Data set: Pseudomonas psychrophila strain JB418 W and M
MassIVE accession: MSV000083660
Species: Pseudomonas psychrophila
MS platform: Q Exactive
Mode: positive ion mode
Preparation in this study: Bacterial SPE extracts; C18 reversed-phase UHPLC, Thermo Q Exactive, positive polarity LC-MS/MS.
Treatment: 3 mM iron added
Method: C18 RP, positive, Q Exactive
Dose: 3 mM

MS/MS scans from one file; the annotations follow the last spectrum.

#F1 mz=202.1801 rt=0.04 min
62.0605, 170 <C2H8NO+>
84.0810, 10 <C5H10N+ tetrahydropyridinium (piperidine type)>
85.0650, 29 <C5H9O+>
102.0914, 484 <C5H12NO+>
103.0948, 16
123.1169, 22 <C9H15+>
146.1177, 14 <C7H16NO2+>
202.1802, 1000 <C11H24NO2+ (precursor)>
#F2 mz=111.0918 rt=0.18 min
55.0547, 40 <C4H7+>
69.0703, 73 <C5H9+>
69.9343, 52
70.0404, 30
70.0655, 84 <C4H8N+>
70.9422, 68
82.0657, 15 <C5H8N+>
83.0605, 29 <C4H7N2+>
84.0810, 26 <C5H10N+>
94.0291, 19
94.0653, 25 <C6H8N+>
95.0605, 18 <C5H7N2+>
96.0685, 24
111.0918, 1000 <C6H11N2+ (precursor)>
#F3 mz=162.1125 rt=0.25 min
58.0655, 9
60.0813, 208 <C3H10N+>
85.0286, 75 <C4H5O2+>
102.0913, 77 <C5H12NO+>
103.0390, 309 <C4H7O3+>
143.0865, 12
154.8159, 10
162.1126, 1000 <C7H16NO3+ (precursor)>
#F4 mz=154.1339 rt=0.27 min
60.0813, 143 <C3H10N+>
70.0655, 118 <C4H8N+>
95.0605, 607 <C5H7N2+>
96.0808, 101 <C6H10N+>
109.1011, 54
113.9639, 57
130.9665, 59
137.1075, 135 <C8H13N2+>
154.1340, 1000 <C8H16N3+ (precursor)>
#F5 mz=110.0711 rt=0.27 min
55.0547, 83 <C4H7+>
56.0500, 91 <C3H6N+>
67.0547, 194
69.0449, 66 <C3H5N2+>
80.0497, 63
81.0702, 70
82.0526, 40
82.0653, 289
83.0606, 683 <C4H7N2+>
86.9927, 84
93.0448, 506 <C5H5N2+>
100.0244, 84
105.0033, 102
110.0712, 1000 <C5H8N3+ (precursor)>
#F6 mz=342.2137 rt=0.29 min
60.0561, 60
70.0655, 204 <C4H8N+>
80.9480, 58
112.0870, 118 <C5H10N3+>
114.1027, 76 <C5H12N3+>
140.1070, 1000 <C8H14NO+>
141.1105, 35
142.1227, 81 <C8H16NO+>
201.1707, 56 <C9H21N4O+>
227.1503, 37
245.1610, 439 <C10H21N4O3+>
283.1655, 108 <C14H23N2O4+>
307.1766, 139 <C15H23N4O3+>
342.2138, 728 <C15H28N5O4+ (precursor)>
#F7 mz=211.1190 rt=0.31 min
59.0609, 7
81.0449, 94 <C4H5N2+>
82.9450, 12
110.0713, 8 <C5H8N3+>
122.0714, 154 <C6H8N3+>
123.0789, 11
139.0979, 178 <C6H11N4+>
140.0822, 27 <C6H10N3O+>
149.0824, 10 <C7H9N4+>
165.1136, 97 <C8H13N4+>
211.1192, 1000 <C9H15N4O2+ (precursor)>
#F8 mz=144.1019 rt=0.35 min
81.0699, 18
84.0810, 46 <C5H10N+>
85.0286, 199 <C4H5O2+>
98.0603, 26
98.0965, 874 <C6H12N+>
99.0998, 25
128.9510, 31
144.1020, 1000 <C7H14NO2+ (precursor)>

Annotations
F1 (202.1801): Neutral formula C11H23NO2 ([M+H]+); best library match 4-Hydroxy-1-(2-hydroxyethyl)-2,2,6,6-tetramethylpiperidine, SMILES CC1(C)CC(O)CC(C)(C)N1CCO.
F2 (111.0918): Composition C6H11N2+; not identified further.
F3 (162.1125): Composition C7H16NO3+; not identified further.
F4 (154.1339): Composition C8H16N3+; not identified further.
F5 (110.0711): Composition C5H8N3+; not identified further. May be an in-source fragment.
F6 (342.2137): Ion C15H28N5O4+, likely [M+H]+ of C15H27N5O4; structure open.
F7 (211.1190): Ion C9H15N4O2+, likely [M+H]+ of C9H14N4O2; structure open.
Candidates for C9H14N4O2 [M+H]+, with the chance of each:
Cc1ncc(CNC(=O)C(C)O)c(N)n1 (in silico), p=19%
not listed, p=81%
F8 (144.1019): Composition C7H14NO2+; not identified further.
